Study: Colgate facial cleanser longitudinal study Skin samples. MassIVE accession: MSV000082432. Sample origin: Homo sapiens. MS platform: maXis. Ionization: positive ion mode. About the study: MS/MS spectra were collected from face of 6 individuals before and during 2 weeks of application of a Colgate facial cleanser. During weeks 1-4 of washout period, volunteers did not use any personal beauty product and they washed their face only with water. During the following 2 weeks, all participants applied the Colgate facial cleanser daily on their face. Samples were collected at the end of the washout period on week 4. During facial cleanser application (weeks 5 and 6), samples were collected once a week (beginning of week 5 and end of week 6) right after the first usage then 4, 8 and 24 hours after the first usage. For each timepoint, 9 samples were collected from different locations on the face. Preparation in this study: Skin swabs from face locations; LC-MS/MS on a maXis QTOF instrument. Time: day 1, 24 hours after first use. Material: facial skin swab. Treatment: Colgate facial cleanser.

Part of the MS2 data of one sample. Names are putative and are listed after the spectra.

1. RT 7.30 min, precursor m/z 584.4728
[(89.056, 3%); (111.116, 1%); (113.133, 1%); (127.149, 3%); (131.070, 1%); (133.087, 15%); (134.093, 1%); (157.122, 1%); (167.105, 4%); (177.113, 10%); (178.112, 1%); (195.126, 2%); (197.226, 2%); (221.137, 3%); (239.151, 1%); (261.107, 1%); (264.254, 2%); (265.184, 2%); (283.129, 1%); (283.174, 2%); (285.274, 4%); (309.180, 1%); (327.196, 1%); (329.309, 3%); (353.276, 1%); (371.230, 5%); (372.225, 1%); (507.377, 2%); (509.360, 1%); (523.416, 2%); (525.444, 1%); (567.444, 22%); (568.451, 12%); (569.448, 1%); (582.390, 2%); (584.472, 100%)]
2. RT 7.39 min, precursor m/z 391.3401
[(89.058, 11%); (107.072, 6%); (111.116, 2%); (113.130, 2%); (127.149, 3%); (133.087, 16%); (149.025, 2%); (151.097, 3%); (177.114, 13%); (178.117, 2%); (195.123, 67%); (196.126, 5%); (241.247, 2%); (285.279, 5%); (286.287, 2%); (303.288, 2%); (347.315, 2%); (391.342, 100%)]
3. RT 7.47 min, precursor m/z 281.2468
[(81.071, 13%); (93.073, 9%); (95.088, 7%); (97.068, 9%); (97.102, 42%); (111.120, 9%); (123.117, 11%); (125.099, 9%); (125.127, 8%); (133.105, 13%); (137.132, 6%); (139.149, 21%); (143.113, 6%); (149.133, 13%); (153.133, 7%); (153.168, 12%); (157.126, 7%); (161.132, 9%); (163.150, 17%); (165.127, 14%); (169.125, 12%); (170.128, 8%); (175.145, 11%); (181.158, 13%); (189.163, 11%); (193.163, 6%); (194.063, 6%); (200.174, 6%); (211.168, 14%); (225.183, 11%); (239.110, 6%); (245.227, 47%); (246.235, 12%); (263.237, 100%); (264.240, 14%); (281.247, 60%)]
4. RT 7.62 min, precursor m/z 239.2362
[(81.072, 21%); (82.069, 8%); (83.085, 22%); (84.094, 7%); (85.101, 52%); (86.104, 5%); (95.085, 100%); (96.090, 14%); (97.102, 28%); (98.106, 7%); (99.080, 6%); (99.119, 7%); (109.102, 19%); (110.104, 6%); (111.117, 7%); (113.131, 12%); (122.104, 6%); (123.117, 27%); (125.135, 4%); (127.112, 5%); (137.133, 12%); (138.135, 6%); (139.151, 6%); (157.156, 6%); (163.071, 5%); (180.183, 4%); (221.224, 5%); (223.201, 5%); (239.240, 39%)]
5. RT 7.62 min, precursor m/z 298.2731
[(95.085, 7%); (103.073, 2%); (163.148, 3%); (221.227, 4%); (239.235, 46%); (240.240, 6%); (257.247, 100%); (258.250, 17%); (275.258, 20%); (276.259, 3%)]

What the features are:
1 (584.4728): C30H66NO9+; most likely C30H62O9 as [M+NH4]+. No structure assigned. Likely class: Organooxygen compounds.
Peaks: 111.116 C8H15+ | 113.133 C8H17+ | 131.070 C6H11O3+ | 133.087 C6H13O3+ | 157.122 C9H17O2+ | 177.113 C8H17O4+ | 197.226 C14H29+ | 221.137 C10H21O5+ | 283.174 C12H27O7+ | 372.225 C15H34NO9+ | 523.416 C28H59O8+ loss of C2H7NO | 567.444 C30H63O9+ loss of NH3 | 584.472 precursor
Possible structures for C30H62O9 [M+NH4]+ (probability): CCCCCCCCCCCCCCOCCOCCOCCOCCOCCOCCOCCOCCO: 51% | none of these: 49%
2 (391.3401): C22H47O5+; most likely C22H46O5 as [M+H]+. No structure assigned. Likely class: Organooxygen compounds.
Peaks: 127.149 C9H19+ | 151.097 C6H15O4+ | 195.123 C8H19O5+ | 285.279 C18H37O2+ | 391.342 precursor
Possible structures for C22H46O5 [M+H]+ (probability): 2-[2-[2-(2-tetradecoxyethoxy)ethoxy]ethoxy]ethanol, CCCCCCCCCCCCCCOCCOCCOCCOCCO: 58% | none of these: 42%
3 (281.2468): Ion formula C18H33O2+; adduct and structure open. Likely class: Fatty Acyls.
Peaks: 123.117 C9H15+ | 137.132 C10H17+ | 139.149 C10H19+ | 149.133 C11H17+ | 165.127 C11H17O+ | 181.158 C12H21O+ | 211.168 C13H23O2+ loss of C5H10 | 225.183 C14H25O2+ loss of C4H8 | 245.227 C18H29+ loss of 2 H2O | 263.237 C18H31O+ loss of H2O | 281.247 precursor
4 (239.2362): Ion formula C16H31O+; adduct and structure open.
Peaks: 83.085 C6H11+ | 85.101 C6H13+ | 95.085 C7H11+ | 97.102 C7H13+ | 99.080 C6H11O+ | 109.102 C8H13+ | 111.117 C8H15+ | 113.131 C8H17+ | 123.117 C9H15+ | 127.112 C8H15O+ | 137.133 C10H17+ | 221.224 C16H29+ loss of H2O
5 (298.2731): Ion formula C18H36NO2+; adduct and structure open.
Peaks: 95.085 C7H11+ | 239.235 C16H31O+ loss of C2H5NO | 257.247 C16H33O2+ loss of C2H3N
